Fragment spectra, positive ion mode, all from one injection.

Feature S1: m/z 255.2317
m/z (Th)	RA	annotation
255.2312	1000	C16H31O2+ (precursor)
237.2197	20	C16H29O+ loss of H2O
223.2051	161	C15H27O+ loss of CH4O
210.1896	84
209.1902	359	C14H25O+ loss of C2H6O
205.1942	110	C15H25+ loss of CH6O2
192.1843	19
191.1800	348	C14H23+ loss of C2H8O2
167.1447	61
157.1182	26
149.1374	24
143.1073	41	C8H15O2+ loss of C8H16
139.1106	35	C9H15O+ loss of C7H16O
137.1370	35
135.1167	30	C10H15+ loss of C6H16O2
129.0909	19	C7H13O2+ loss of C9H18
123.1127	26
121.1010	83	C9H13+ loss of C7H18O2
113.0974	17
111.1177	18	C8H15+ loss of C8H16O2
109.1026	87
99.0774	25
98.1025	19
97.1008	53	C7H13+ loss of C9H18O2
97.0655	23	C6H9O+ loss of C10H22O
95.0840	69
91.0568	20
81.0703	86	C6H9+ loss of C10H22O2
Annotation?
Composition C16H31O2+; not identified further. tR 7.8 min.

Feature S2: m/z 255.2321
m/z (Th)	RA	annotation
255.2325	1000	C16H31O2+ (precursor)
238.2496	27
237.2247	22
223.2052	239	C15H27O+ loss of CH4O
210.1959	19
209.1909	320	C14H25O+ loss of C2H6O
206.1951	47
205.1937	191	C15H25+ loss of CH6O2
192.1873	28
191.1791	180	C14H23+ loss of C2H8O2
167.1861	19
157.9807	20
157.1176	28
149.1336	38
139.1116	24	C9H15O+ loss of C7H16O
137.1323	27	C10H17+ loss of C6H14O2
135.1165	52	C10H15+ loss of C6H16O2
125.1313	50	C9H17+ loss of C7H14O2
125.0957	23	C8H13O+ loss of C8H18O
124.1205	23
123.1167	24	C9H15+ loss of C7H16O2
121.1048	24
111.1178	40	C8H15+ loss of C8H16O2
111.0754	30
109.1031	54
97.1029	31
95.0852	83	C7H11+ loss of C9H20O2
93.0718	21
What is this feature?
Composition C16H31O2+; not identified further. tR 7.9 min.

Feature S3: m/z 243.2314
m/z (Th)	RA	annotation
243.2331	1000	C15H31O2+ (precursor)
233.2060	158
226.1724	86
225.1806	112
215.1997	551	C13H27O2+ loss of C2H4
197.1902	60	C13H25O+ loss of C2H6O
159.1348	100
83.0876	65
Identity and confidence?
Likely formula C15H30O2 ([M+H]+, ion C15H31O2+). tR 8.0 min.

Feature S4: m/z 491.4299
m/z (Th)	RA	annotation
491.4303	1000	C28H59O6+ (precursor)
474.4167	24
451.3518	27
341.3424	76	C22H45O2+ loss of C6H14O4
309.2868	25
257.1560	27
240.1563	64
239.1498	377	C10H23O6+
221.1314	45
211.2486	23
195.1262	37
177.1112	158
159.1166	30	C12H15+
155.1827	28
151.1035	28
150.0627	24
134.0900	46
133.0864	590
121.1067	33
120.0865	25
117.0966	23
115.0734	36
113.1363	29
111.1184	26
107.0806	30
97.1018	28	C7H13+
89.0604	153
81.0716	23
Identity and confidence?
Likely formula C28H58O6 ([M+H]+, ion C28H59O6+). tR 8.6 min.
Structure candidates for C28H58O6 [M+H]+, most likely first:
- 2-[2-[2-[2-(2-octadecoxyethoxy)ethoxy]ethoxy]ethoxy]ethanol, CCCCCCCCCCCCCCCCCCOCCOCCOCCOCCOCCO, p=0.46
- other, p=0.54

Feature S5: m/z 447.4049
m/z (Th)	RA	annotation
447.4020	1000	C26H55O5+ (precursor)
445.3600	15
445.2380	47
429.3964	17	C26H53O4+ loss of H2O
429.0991	15
412.4035	19
404.3888	17
403.3797	45	C24H51O4+ loss of C2H4O
359.3503	13
342.3376	14
341.3433	34	C22H45O2+ loss of C4H10O3
254.2810	13
253.3009	17
239.1569	14
233.1718	14
224.0725	14
197.2291	14
197.1304	17
195.1229	335	C8H19O5+
179.1786	13
177.1119	137
163.1495	14
152.1544	13
133.0855	195
107.0725	33
97.0995	47
89.0593	99
85.1016	13	C6H13+
Identity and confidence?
Likely formula C26H54O5 ([M+H]+, ion C26H55O5+). tR 8.6 min.
Structure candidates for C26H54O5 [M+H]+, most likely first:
- 2-[2-[2-(2-octadecoxyethoxy)ethoxy]ethoxy]ethanol, CCCCCCCCCCCCCCCCCCOCCOCCOCCOCCO, p=0.49
- other, p=0.51

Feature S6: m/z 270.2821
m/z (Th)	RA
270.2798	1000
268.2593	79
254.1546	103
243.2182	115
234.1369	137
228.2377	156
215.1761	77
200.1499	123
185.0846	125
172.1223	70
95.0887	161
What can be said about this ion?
No annotation. tR 8.9 min.

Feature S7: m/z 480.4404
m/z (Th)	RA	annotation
272.2566	33
254.2480	30
245.2287	44
244.2269	571	C14H30NO2+
237.2363	21
227.2191	284
226.2171	1000	C14H28NO+
225.2386	23
199.1966	22
151.1498	23
Which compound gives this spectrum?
Composition C30H58NO3+; not identified further. tR 9.3 min.

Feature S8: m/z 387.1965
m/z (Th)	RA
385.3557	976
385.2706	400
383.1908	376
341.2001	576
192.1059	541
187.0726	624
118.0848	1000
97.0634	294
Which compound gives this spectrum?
No annotation. tR 9.4 min.

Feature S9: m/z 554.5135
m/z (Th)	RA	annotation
539.5189	40
538.5197	84
537.4971	338
536.5043	735	C34H66NO3+ loss of H2O
519.4995	75
518.4918	235	C34H64NO2+ loss of 2 H2O
506.4946	83	C33H64NO2+ loss of CH4O2
495.3232	45
315.2744	41
283.2840	38
283.2560	40
282.2745	139
266.2766	39
266.2539	36
265.2686	369
264.2694	1000	C18H34N+
253.2873	42	C18H37+
252.2691	338	C17H34N+
250.2591	99
238.2463	48
236.2362	36
216.1754	38
215.1576	37
108.0926	37
97.0976	39
96.0823	37
95.0889	45
85.0678	48
Which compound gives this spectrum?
Likely formula C34H67NO4 ([M+H]+, ion C34H68NO4+). Likely class: Organooxygen compounds. tR 9.5 min.

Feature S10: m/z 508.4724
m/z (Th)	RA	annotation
508.4693	137	C32H62NO3+ (precursor)
447.3824	24
308.2938	38
303.2231	27
300.2933	51
299.3003	23
282.2815	131
281.3030	32
281.2621	25
273.2620	48
272.2560	130	C16H34NO2+
265.1917	22
256.2716	23
256.2535	22
255.2497	92
254.2477	709	C16H32NO+
245.2325	73
244.2279	432	C14H30NO2+
233.1598	31
228.2244	31
227.2180	141
226.2173	1000	C14H28NO+
209.1880	29
183.2096	34
127.1419	27
Which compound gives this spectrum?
Lipid Cer 32:2;O2 (C32H61NO3, [M+H]+); chains and positions are not fixed. tR 9.8 min.

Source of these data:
Sample origin: Homo sapiens
Acquired on: maXis
Preparation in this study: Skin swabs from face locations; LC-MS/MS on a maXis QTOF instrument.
Time: day 14, 24 hours after use
Material: facial skin swab
Treatment: Colgate facial cleanser
Dataset: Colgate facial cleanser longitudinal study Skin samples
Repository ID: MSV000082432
